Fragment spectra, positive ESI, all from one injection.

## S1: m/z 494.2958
(94.066, 3) / (97.065, 3) / (115.076, 5) [C6H11O2+] / (117.055, 15) [C5H9O3+] / (200.092, 5) [C9H14NO4+] / (202.107, 16) [C9H16NO4+] / (228.123, 12) [C11H18NO4+] / (244.118, 4) / (396.326, 4) / (476.286, 100) [C23H42NO9+ loss of H2O] / (494.296, 5) [C23H44NO10+ precursor]
C23H44NO10+; most likely C23H43NO10 as [M+H]+. No structure assigned. (p = 0.88). Elutes at 340 s.

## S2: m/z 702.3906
(101.060, 50) [C5H9O2+] / (103.039, 3) [C4H7O3+] / (117.055, 13) [C5H9O3+] / (131.070, 3) [C6H11O3+] / (132.066, 5) [C5H10NO3+] / (146.081, 74) [C6H12NO3+] / (172.097, 4) [C8H14NO3+] / (190.107, 5) [C8H16NO4+] / (348.201, 7) [C16H30NO7+] / (436.254, 9) [C20H38NO9+] / (438.233, 3) [C19H36NO10+] / (524.305, 3) / (630.370, 6) [C28H56NO14+ loss of C3H4O2] / (702.391, 100) [C31H60NO16+ precursor]
C31H60NO16+; most likely C31H59NO16 as [M+H]+. No structure assigned. (p = 0.90). Elutes at 344 s.

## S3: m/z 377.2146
(163.073, 36) / (177.088, 100) / (207.099, 61) / (239.125, 8) [C8H19N2O6+ loss of C6H10N4] / (253.140, 4) [C9H21N2O6+ loss of C5H8N4] / (269.135, 11) / (283.151, 13) [C11H19N6O3+ loss of C3H10O3]
C14H28N6O6, [M+H]+, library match (level 2). SMILES COCN(CO)c1nc(N(COC)COC)nc(N(COC)COC)n1. Elutes at 346 s.

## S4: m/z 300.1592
(90.092, 100) [C4H12NO+] / (133.028, 42) [C8H5O2+ loss of C10H17NO] / (146.092, 4) / (172.045, 7) / (193.065, 10) / (205.122, 4) [C13H17O2+ loss of C5H5NO] / (211.075, 100) [C14H11O2+ loss of C4H11NO] / (219.138, 5) [C14H19O2+ loss of C4H3NO] / (247.133, 6) [C15H19O3+ loss of C3H3N] / (265.107, 3) / (265.143, 10) / (283.117, 4) / (283.153, 5) / (300.158, 8) [C18H22NO3+ precursor]
C18H22NO3+; most likely C18H21NO3 as [M+H]+. No structure assigned. (p = 0.98). Elutes at 349 s.
Structure candidates for C18H21NO3 [M+H]+, most likely first: 2-[2-(dimethylamino)ethoxy]-2,2-diphenylacetic acid, CN(C)CCOC(C(=O)O)(c1ccccc1)c1ccccc1 (in silico): 7% | 2-[2-(dimethylamino)ethoxy-phenylmethyl]benzoic acid, CN(C)CCOC(c1ccccc1)c1ccccc1C(=O)O: 6% | not listed: 87%

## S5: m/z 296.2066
(87.045, 9) [C4H7O2+] / (117.091, 4) / (131.070, 13) [C6H11O3+ loss of C7H19NO3] / (145.086, 100) [C7H13O3+ loss of C6H17NO3] / (210.037, 6) / (253.079, 9) / (279.181, 11) [C13H27O6+ loss of NH3]
C13H30NO6+; most likely C13H26O6 as [M+NH4]+. No structure assigned. (p = 0.96). Elutes at 349 s.

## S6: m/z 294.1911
(87.045, 9) [C4H7O2+] / (97.065, 9) [C6H9O+ loss of C7H19NO5] / (115.076, 39) [C6H11O2+ loss of C7H17NO4] / (121.065, 20) [C8H9O+ loss of C5H19NO5] / (145.086, 100) [C7H13O3+ loss of C6H15NO3] / (149.096, 47) [C10H13O+ loss of C3H15NO5]
C13H28NO6+; most likely C13H24O6 as [M+NH4]+. No structure assigned. (p = 0.95). Elutes at 351 s.

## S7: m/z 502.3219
(87.045, 8) [C4H7O2+] / (89.060, 15) [C4H9O2+] / (103.076, 3) / (117.055, 92) [C5H9O3+] / (131.070, 100) [C6H11O3+] / (133.086, 8) [C6H13O3+] / (161.081, 9) [C7H13O4+] / (175.097, 10) [C8H15O4+]
C22H48NO11+; most likely C22H44O11 as [M+NH4]+. No structure assigned. (p = 0.98). Elutes at 352 s.
Structure candidates for C22H44O11 [M+NH4]+, most likely first: COC(=O)COCCOCCOCCOCCOCCOCCOCCOCCOC(C)C: 23% | CCOCCOCCOCCOCCOCCOCCOCCOCCOCCC(=O)OC: 18% | CCOC(=O)CCOCCOCCOCCOCCOCCOCCOCCOCCOC: 9% | not listed: 50%

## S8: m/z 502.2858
(87.045, 5) [C4H7O2+] / (89.060, 12) [C4H9O2+] / (103.076, 3) / (117.055, 100) [C5H9O3+] / (131.070, 70) [C6H11O3+] / (133.086, 8) [C6H13O3+] / (161.081, 9) [C7H13O4+] / (175.097, 6) [C8H15O4+]
C21H44NO12+; most likely C21H40O12 as [M+NH4]+. No structure assigned. Class: Carboxylic acids and derivatives. (p = 0.97). Elutes at 353 s.
Structure candidates for C21H40O12 [M+NH4]+, most likely first: CCOC(=O)COCCOCCOCCOCCOCCOCCOCCOCC(=O)OC (in silico): 20% | not listed: 80%

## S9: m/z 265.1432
(107.086, 30) [C8H11+ loss of C7H10O4] / (123.044, 34) [C7H7O2+ loss of C8H14O2] / (145.101, 15) [C11H13+ loss of C4H8O4] / (159.117, 16) [C12H15+ loss of C3H6O4] / (173.132, 16) [C13H17+ loss of C2H4O4] / (187.112, 22) [C13H15O+ loss of C2H6O3] / (201.127, 44) [C14H17O+ loss of CH2O2 + H2O] / (205.122, 18) / (211.112, 16) [C15H15O+ loss of 3 H2O] / (219.138, 20) [C14H19O2+ loss of CH2O2] / (229.122, 53) [C15H17O2+ loss of 2 H2O] / (247.053, 14) / (247.133, 100) [C15H19O3+ loss of H2O] / (265.143, 83) [C15H21O4+ precursor]
The ion is C15H21O4+. Class: Prenol lipids. (p = 1.00). Elutes at 354 s.

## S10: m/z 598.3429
(97.065, 10) [C6H9O+] / (115.076, 9) [C6H11O2+] / (117.055, 28) [C5H9O3+] / (146.081, 6) [C6H12NO3+] / (160.097, 86) [C7H14NO3+] / (186.113, 4) [C9H16NO3+] / (204.123, 5) [C9H18NO4+] / (248.113, 13) [C10H18NO6+] / (292.139, 4) [C12H22NO7+] / (306.155, 7) [C13H24NO7+] / (350.181, 5) [C15H28NO8+] / (388.196, 5) / (580.334, 13) [C27H50NO12+ loss of H2O] / (598.344, 100) [C27H52NO13+ precursor]
Ion formula probably C27H52NO13+. This ion alone may not settle the call. (p = 0.83). Elutes at 355 s.

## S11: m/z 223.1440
(83.086, 8) [C6H11+ loss of C6H8N2O2] / (96.045, 8) [C5H6NO+ loss of C7H13NO] / (98.060, 19) [C5H8NO+ loss of C7H11NO] / (107.086, 3) [C8H11+ loss of C4H8N2O2] / (126.091, 24) [C7H12NO+ loss of C5H7NO] / (136.076, 9) [C8H10NO+ loss of C4H9NO] / (145.101, 2) [C11H13+ loss of CH6N2O2] / (149.096, 2) [C10H13O+ loss of C2H6N2O] / (150.091, 9) [C9H12NO+ loss of C3H7NO] / (163.075, 2) [C10H11O2+ loss of C2H8N2] / (163.112, 4) [C11H15O+ loss of CH4N2O] / (177.127, 3) / (178.123, 8) [C11H16NO+ loss of CH3NO] / (223.144, 100) [C12H19N2O2+ precursor]
The ion is C12H19N2O2+. (p = 0.98). Elutes at 355 s.

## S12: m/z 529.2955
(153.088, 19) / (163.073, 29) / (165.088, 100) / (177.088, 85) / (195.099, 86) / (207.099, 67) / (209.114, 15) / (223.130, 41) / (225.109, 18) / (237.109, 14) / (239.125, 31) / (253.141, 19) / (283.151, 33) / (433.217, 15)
No annotation. Elutes at 357 s.

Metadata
Source given for the study: environmental samples
Acquired on: Q Exactive
Preparation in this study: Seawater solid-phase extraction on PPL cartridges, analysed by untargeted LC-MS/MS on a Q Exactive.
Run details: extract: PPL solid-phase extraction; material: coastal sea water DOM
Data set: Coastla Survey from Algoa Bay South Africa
